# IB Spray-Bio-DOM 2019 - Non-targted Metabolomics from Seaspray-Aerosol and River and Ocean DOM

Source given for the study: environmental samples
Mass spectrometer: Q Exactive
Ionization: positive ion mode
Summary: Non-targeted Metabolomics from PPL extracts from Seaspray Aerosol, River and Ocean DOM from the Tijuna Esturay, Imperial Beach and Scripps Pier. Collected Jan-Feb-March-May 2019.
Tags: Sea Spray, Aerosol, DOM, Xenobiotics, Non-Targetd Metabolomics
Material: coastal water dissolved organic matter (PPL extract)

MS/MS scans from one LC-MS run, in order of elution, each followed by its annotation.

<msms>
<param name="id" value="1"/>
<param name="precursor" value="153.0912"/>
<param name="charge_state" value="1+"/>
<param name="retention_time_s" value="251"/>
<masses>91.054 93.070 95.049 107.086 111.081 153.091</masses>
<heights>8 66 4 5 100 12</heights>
<label>"C7H7+ (C2H6O2 lost)" "C7H9+ (C2H4O2 lost)" "C6H7O+ (C3H6O lost)" "C8H11+ (CH2O2 lost)" "C7H11O+ (C2H2O lost)" "C9H13O2+ (precursor)"</label>
</msms>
Composition C9H13O2+; not identified further. Estimated probability 1.00.

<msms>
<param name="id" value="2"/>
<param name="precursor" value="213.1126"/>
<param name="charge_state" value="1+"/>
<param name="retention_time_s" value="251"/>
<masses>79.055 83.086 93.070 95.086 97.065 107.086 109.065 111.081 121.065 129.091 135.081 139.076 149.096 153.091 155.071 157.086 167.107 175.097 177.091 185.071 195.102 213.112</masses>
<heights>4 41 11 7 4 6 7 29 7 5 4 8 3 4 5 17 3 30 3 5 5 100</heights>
<label>"C6H7+" "C6H11+" "C7H9+" "C7H11+" "C6H9O+" "C8H11+" "C7H9O+" "C7H11O+" "C8H9O+ (C3H8O3 lost)" "C7H13O2+ (C4H4O2 lost)" "C9H11O+ (C2H6O3 lost)" "C8H11O2+ (C3H6O2 lost)" "C10H13O+ (CH2O2 + H2O lost)" "C9H13O2+ (C2H4O2 lost)" "C8H11O3+ (C3H6O lost)" "C8H13O3+ (C3H4O lost)" "C10H15O2+ (CH2O2 lost)" "C8H15O4+ (C3H2 lost)" "C11H13O2+ (2 H2O lost)" "" "C11H15O3+ (H2O lost)" "C11H17O4+ (precursor)"</label>
</msms>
Composition C11H17O4+; not identified further. Estimated probability 0.99.

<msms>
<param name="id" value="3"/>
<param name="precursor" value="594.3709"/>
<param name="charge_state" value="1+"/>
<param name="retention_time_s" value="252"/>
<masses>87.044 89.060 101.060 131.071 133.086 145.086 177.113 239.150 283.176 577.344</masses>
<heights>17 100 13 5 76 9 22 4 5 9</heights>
<label>"C4H7O2+" "C4H9O2+" "" "C6H11O3+" "" "" "" "" "" "C25H53O14+ (NH3 lost)"</label>
</msms>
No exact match. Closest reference: dodecaethylene glycol, OCCOCCOCCOCCOCCOCCOCCOCCOCCOCCOCCOCCO ([M+NH4]+ 564.3590), shifted by +30.0106 (+CH2O). Formula C25H52O14, [M+NH4]+. The scaffold is a hypothesis.

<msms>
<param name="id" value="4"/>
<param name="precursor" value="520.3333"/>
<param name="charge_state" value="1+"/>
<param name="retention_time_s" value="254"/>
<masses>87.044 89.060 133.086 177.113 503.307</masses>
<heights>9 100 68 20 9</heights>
<label>"C4H7O2+" "C4H9O2+ from *CCOCCO" "" "" "C22H47O12+ (NH3 lost)"</label>
</msms>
Level 2: undecaethylene glycol | C22H46O12 | [M+NH4]+ | OCCOCCOCCOCCOCCOCCOCCOCCOCCOCCOCCO

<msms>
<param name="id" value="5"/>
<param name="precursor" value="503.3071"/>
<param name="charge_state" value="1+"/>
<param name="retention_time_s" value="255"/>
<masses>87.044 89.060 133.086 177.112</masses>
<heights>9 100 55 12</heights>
<label>"C4H7O2+" "C4H9O2+ from *CCOCCO" "" ""</label>
</msms>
C22H46O12, seen as [M+H]+. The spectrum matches undecaethylene glycol, OCCOCCOCCOCCOCCOCCOCCOCCOCCOCCOCCO (MSI level 2).

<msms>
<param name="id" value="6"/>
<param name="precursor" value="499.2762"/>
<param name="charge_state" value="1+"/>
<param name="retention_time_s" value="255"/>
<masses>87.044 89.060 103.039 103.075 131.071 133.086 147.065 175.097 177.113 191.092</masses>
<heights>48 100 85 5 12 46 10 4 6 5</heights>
<label>"C4H7O2+" "C4H9O2+" "C4H7O3+" "" "C6H11O3+" "" "" "C8H15O4+" "" ""</label>
</msms>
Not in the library, but it fragments like undecaethylene glycol (OCCOCCOCCOCCOCCOCCOCCOCCOCCOCCOCCO) offset by -4.0313 = -H4. So [M+H]+ of C22H42O12. The scaffold is a hypothesis.

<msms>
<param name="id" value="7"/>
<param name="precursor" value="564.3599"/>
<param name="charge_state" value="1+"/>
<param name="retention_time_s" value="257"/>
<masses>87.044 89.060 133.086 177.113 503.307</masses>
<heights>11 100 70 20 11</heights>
<label>"C4H7O2+" "C4H9O2+" "" "" "C22H47O12+ (C2H7NO lost)"</label>
</msms>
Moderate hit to dodecaethylene glycol, OCCOCCOCCOCCOCCOCCOCCOCCOCCOCCOCCOCCO; C24H50O13 as [M+NH4]+. The formula is firmer than the structure.

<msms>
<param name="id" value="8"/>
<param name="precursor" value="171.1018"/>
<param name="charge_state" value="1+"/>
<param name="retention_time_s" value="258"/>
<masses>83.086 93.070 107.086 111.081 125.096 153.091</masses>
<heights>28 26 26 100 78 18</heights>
<label>"C6H11+ (C3H4O3 lost)" "C7H9+ (C2H6O3 lost)" "C8H11+ (CH2O2 + H2O lost)" "C7H11O+ (C2H4O2 lost)" "C8H13O+ (CH2O2 lost)" "C9H13O2+ (H2O lost)"</label>
</msms>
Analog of 3-phenyllactic acid (O=C(O)C(O)Cc1ccccc1); mass difference +4.0313, +H4. Formula C9H14O3, [M+H]+. Suggests four more hydrogens. The scaffold is a hypothesis.
